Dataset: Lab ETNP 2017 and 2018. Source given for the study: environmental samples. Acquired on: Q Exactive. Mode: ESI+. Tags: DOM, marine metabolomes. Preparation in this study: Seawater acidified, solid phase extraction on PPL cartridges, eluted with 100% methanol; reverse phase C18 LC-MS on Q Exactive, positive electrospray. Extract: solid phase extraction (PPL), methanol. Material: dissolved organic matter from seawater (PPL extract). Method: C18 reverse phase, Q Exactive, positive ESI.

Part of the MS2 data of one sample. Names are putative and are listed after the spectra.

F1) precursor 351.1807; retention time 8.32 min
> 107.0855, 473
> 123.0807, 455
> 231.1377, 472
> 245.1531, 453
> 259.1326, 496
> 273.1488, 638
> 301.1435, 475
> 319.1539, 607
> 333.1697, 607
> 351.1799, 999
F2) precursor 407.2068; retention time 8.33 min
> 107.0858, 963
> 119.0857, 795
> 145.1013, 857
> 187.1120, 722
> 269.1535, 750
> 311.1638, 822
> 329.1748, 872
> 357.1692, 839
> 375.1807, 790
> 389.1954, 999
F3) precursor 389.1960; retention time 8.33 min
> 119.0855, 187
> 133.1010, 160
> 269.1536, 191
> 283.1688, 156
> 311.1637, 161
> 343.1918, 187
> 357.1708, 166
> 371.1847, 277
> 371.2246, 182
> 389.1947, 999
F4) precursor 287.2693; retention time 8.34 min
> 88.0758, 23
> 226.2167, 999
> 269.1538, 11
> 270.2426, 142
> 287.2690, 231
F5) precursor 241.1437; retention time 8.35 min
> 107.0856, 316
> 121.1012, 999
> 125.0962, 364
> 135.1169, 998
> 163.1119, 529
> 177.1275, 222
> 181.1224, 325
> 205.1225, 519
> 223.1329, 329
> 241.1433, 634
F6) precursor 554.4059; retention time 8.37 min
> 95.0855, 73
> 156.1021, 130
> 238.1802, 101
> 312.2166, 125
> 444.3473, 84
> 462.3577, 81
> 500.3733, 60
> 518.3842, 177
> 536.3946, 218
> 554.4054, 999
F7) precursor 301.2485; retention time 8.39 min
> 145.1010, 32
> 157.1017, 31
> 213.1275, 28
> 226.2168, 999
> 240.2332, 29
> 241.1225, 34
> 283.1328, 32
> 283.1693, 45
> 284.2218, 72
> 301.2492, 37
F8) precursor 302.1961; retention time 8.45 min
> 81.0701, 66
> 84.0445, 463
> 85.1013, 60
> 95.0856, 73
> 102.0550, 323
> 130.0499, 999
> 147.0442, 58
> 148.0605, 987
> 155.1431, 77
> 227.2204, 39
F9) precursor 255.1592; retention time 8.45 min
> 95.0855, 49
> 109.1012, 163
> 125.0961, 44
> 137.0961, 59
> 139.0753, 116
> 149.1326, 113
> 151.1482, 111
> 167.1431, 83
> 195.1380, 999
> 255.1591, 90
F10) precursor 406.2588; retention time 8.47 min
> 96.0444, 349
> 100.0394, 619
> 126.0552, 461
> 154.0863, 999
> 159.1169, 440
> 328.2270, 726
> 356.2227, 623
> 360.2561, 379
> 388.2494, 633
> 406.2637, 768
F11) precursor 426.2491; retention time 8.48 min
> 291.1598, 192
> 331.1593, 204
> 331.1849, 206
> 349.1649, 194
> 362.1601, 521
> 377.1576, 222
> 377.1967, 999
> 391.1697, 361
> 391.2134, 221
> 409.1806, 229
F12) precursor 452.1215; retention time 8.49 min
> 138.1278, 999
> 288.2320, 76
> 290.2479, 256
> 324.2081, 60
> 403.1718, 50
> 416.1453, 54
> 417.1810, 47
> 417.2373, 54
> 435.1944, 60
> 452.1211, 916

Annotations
F1 (351.1807): Composition C19H27O6+; not identified further.
Peak formulas, by exact mass: 107.0855 = C8H11+; 123.0807 = C8H11O+; 231.1377 = C15H19O2+ (C4H8O4 lost); 245.1531 = C16H21O2+ (C3H6O4 lost); 259.1326 = C16H19O3+ (C3H8O3 lost); 273.1488 = C17H21O3+ (C2H6O3 lost); 301.1435 = C18H21O4+ (CH6O2 lost); 319.1539 = C18H23O5+ (CH4O lost); 333.1697 = C19H25O5+ (H2O lost); 351.1799 = precursor
F2 (407.2068): No confident match or formula.
F3 (389.1960): Composition C22H29O6+; not identified further.
Peak formulas, by exact mass: 119.0855 = C9H11+; 133.1010 = C10H13+; 269.1536 = C18H21O2+ (C4H8O4 lost); 283.1688 = C19H23O2+ (C3H6O4 lost); 311.1637 = C20H23O3+ (C2H6O3 lost); 343.1918 = C21H27O4+ (CH2O2 lost); 357.1708 = C21H25O5+ (CH4O lost); 371.1847 = C22H27O5+ (H2O lost); 389.1947 = precursor
F4 (287.2693): C16H35N2O2+; most likely C16H34N2O2 as [M+H]+. No structure assigned.
Peak formulas, by exact mass: 226.2167 = C14H28NO+ (C2H7NO lost); 270.2426 = C16H32NO2+ (NH3 lost); 287.2690 = precursor
Structure candidates for C16H34N2O2 [M+H]+, most likely first: 0.23 N-[2-(2-hydroxyethylamino)ethyl]dodecanamide, CCCCCCCCCCCC(=O)NCCNCCO; 0.77 something else
F5 (241.1437): C13H21O4+; most likely C13H20O4 as [M+H]+. No structure assigned.
Peak formulas, by exact mass: 107.0856 = C8H11+ (C5H10O4 lost); 121.1012 = C9H13+ (C4H8O4 lost); 125.0962 = C8H13O+ (C5H8O3 lost); 135.1169 = C10H15+ (C3H6O4 lost); 163.1119 = C11H15O+ (C2H6O3 lost); 177.1275 = C12H17O+ (CH2O2 + H2O lost); 181.1224 = C11H17O2+ (C2H4O2 lost); 205.1225 = C13H17O2+ (2 H2O lost); 223.1329 = C13H19O3+ (H2O lost); 241.1433 = precursor
F6 (554.4059): Composition C31H56NO7+; not identified further.
Peak formulas, by exact mass: 95.0855 = C7H11+; 156.1021 = C8H14NO2+; 238.1802 = C14H24NO2+; 312.2166 = C17H30NO4+; 444.3473 = C28H46NO3+ (C3H10O4 lost); 462.3577 = C28H48NO4+ (C3H8O3 lost); 500.3733 = C31H50NO4+ (3 H2O lost); 518.3842 = C31H52NO5+ (2 H2O lost); 536.3946 = C31H54NO6+ (H2O lost); 554.4054 = precursor
F7 (301.2485): C16H33N2O3+ fits the precursor and fragments; [M+H]+ of C16H32N2O3. Structure not assigned.
Peak formulas, by exact mass: 226.2168 = C14H28NO+ (C2H5NO2 lost); 284.2218 = C16H30NO3+ (NH3 lost); 301.2492 = precursor
F8 (302.1961): [M+H]+, C15H27NO5, CCCCCCCCCC(=O)NC(CCC(=O)O)C(=O)O, Glu-C10:0 [level 2].
Peak formulas, by exact mass: 81.0701 = C6H9+; 84.0445 = C4H6NO+; 85.1013 = C6H13+; 95.0856 = C7H11+; 102.0550 = C4H8NO2+; 130.0499 = C5H8NO3+ (C10H20O2 lost); 148.0605 = C5H10NO4+ (C10H18O lost); 155.1431 = C10H19O+ (C5H9NO4 lost)
F9 (255.1592): Composition C14H23O4+; not identified further.
Peak formulas, by exact mass: 95.0855 = C7H11+ (C7H12O4 lost); 109.1012 = C8H13+ (C6H10O4 lost); 125.0961 = C8H13O+ (C6H10O3 lost); 137.0961 = C9H13O+ (C5H10O3 lost); 139.0753 = C8H11O2+ (C6H12O2 lost); 149.1326 = C11H17+ (C3H6O4 lost); 151.1482 = C11H19+ (C3H4O4 lost); 167.1431 = C11H19O+ (C3H4O3 lost); 195.1380 = C12H19O2+ (C2H4O2 lost); 255.1591 = precursor
F10 (406.2588): Unknown.
F11 (426.2491): C22H36NO7+; most likely C22H32O7 as [M+NH4]+. No structure assigned.
Peak formulas, by exact mass: 291.1598 = C17H23O4+ (C5H13NO3 lost); 349.1649 = C19H25O6+ (C3H11NO lost); 377.1967 = C21H29O6+ (CH7NO lost)
F12 (452.1215): Unknown.
